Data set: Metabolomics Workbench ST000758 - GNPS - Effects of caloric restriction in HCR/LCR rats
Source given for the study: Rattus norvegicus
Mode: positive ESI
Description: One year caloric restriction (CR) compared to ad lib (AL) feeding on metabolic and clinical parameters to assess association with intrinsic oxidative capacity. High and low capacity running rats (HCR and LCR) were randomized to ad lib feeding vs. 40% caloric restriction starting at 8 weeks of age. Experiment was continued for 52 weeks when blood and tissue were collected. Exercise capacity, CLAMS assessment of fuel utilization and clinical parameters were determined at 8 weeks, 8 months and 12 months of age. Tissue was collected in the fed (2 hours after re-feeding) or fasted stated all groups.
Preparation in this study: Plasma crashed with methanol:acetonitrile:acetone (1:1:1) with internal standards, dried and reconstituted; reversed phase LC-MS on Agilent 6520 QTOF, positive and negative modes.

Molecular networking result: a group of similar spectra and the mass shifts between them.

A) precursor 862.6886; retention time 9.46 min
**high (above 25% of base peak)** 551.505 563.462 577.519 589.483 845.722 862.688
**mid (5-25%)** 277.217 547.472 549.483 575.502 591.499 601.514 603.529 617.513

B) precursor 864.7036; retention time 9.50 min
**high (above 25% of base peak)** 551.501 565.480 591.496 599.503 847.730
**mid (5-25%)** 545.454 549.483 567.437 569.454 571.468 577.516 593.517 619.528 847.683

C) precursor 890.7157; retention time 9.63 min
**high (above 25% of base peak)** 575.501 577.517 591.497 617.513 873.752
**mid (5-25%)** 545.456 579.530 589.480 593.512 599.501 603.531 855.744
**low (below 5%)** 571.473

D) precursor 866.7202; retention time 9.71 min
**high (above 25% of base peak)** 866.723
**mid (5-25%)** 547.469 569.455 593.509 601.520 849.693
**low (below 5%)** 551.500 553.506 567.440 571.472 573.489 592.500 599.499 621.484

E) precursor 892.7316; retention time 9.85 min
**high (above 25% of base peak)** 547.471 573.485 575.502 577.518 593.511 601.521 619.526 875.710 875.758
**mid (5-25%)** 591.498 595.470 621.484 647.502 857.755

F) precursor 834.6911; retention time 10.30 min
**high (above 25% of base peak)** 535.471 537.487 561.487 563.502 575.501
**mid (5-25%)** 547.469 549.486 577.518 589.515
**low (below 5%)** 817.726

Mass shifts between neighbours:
B to C: +26.012, +C2H2
A to C: +28.027, +C2H4
C to E: +2.016, +H2
F to C: +56.025, +C3H4O
B to D: +2.017, +H2

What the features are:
C: Best ion formula, uncertain: C57H96NO6+.
B: Level 3: TG 52:8 | C55H90O6 | [M+NH4]+. Sum composition; the individual chains are not resolved.
A: Best ion formula, uncertain: C55H92NO6+.
E: Level 3: TG 54:8 | C57H94O6 | [M+NH4]+.
F: C54H92NO5+ fits the precursor and fragments; [M+NH4]+ of C54H88O5. Structure not assigned.
D: Main product ions: 849.693 C55H93O6+, 601.520 C39H69O4+, 573.489 C37H65O4+, 571.472 C37H63O4+, 569.455 C37H61O4+, 567.440 C37H59O4+. triacylglycerol; TG 52:7; C55H92O6; [M+NH4]+.
